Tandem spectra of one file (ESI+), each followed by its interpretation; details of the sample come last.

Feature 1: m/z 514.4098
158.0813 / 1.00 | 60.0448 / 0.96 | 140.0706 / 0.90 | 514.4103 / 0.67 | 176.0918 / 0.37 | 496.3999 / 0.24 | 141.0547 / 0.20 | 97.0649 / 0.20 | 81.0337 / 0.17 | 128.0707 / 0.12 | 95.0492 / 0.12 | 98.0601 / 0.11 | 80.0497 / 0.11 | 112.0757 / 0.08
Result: Fragment formulas: 158.0813 C7H12NO3+, 60.0448 C2H6NO+. Tentative composition C29H56NO6+. Observed at 476 s.

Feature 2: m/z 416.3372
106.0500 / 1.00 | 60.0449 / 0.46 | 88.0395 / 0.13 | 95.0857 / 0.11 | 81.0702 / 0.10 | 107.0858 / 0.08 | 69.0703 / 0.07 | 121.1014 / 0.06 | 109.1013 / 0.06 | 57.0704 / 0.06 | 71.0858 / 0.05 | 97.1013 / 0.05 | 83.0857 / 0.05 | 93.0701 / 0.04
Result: Peaks explained: 107.0858 C8H11+, 106.0500 C3H8NO3+, 95.0857 C7H11+, 88.0395 C3H6NO2+, 81.0702 C6H9+, 60.0449 C2H6NO+. Level 3: related to the [M+H]+ ion of 3-hydroxyhexadecanoyl serine, CCCCCCCCCCCCCC(O)CC(=O)NC(CO)C(=O)O, with +C4H8 (+56.0626 Da). 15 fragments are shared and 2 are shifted. That gives C23H45NO5 ([M+H]+). Most simply C4H8 more (longer chain), position undetermined. The scaffold is a hypothesis. Observed at 480 s.

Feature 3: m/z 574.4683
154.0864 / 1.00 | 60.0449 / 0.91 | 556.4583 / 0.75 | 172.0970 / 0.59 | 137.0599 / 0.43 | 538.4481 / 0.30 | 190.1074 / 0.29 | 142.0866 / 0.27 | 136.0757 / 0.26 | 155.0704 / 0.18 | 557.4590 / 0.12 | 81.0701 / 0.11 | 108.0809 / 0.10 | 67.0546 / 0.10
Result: Main product ions: 556.4583 C32H62NO6+, 154.0864 C8H12NO2+, 60.0449 C2H6NO+. C32H64NO7+ fits the precursor and fragments; [M+H]+ of C32H63NO7. Structure not assigned. Observed at 487 s.

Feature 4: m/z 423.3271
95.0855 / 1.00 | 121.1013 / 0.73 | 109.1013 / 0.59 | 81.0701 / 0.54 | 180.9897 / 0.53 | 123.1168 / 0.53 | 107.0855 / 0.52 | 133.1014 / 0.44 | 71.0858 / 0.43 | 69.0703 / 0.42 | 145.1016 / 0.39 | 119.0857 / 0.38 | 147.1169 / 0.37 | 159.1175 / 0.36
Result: Fragments: 121.1013 C9H13+, 109.1013 C8H13+, 95.0855 C7H11+. The ion is C29H43O2+. Observed at 490 s.

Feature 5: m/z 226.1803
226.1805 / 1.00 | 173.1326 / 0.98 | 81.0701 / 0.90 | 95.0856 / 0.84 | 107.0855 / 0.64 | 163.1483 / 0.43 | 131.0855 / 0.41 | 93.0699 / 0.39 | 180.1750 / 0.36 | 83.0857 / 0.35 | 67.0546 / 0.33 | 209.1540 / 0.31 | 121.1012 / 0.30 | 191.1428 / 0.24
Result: Assigned ions: 173.1326 C13H17+, 163.1483 C12H19+, 131.0855 C10H11+, 107.0855 C8H11+, 95.0856 C7H11+, 81.0701 C6H9+. Level 3: related to the [M+H-H2O]+ ion of Brassylic acid, O=C(O)CCCCCCCCCCCC(=O)O, with +HN -O (-0.9840 Da). 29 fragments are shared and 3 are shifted. That gives C13H24NO2+. Most simply O replaced by NH (such as acid to amide), position undetermined. The scaffold is a hypothesis. Observed at 492 s.

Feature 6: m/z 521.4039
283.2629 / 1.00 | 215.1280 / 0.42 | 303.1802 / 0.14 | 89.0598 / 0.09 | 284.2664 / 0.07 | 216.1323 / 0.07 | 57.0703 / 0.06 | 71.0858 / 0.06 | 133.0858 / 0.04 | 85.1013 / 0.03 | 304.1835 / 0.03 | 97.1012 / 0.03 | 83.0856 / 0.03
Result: C28H57O8+; most likely C28H56O8 as [M+H]+. No structure assigned. Observed at 496 s.
Candidates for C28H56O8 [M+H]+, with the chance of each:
CCCCCCCCCCCCCCCC(=O)OCCOCCOCCOCCOCCOCCO 0.53
something else 0.47

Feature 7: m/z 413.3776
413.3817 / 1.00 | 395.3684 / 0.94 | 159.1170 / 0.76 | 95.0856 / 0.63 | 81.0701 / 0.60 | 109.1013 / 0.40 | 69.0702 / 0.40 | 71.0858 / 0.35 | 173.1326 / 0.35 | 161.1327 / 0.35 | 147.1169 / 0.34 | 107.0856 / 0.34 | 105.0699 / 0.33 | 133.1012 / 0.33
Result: Not annotated. Observed at 512 s.

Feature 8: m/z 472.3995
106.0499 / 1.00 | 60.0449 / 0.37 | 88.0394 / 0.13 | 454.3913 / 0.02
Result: Peaks explained: 106.0499 C3H8NO3+, 60.0449 C2H6NO+. The ion is C27H54NO5+. Observed at 512 s.

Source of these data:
Instrument: Q Exactive
Method: C18 RP-UHPLC Q Exactive positive
Run type: blank
Study: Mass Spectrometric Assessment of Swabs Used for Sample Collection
Tags: Swab, metabolomics, GNPS, feces
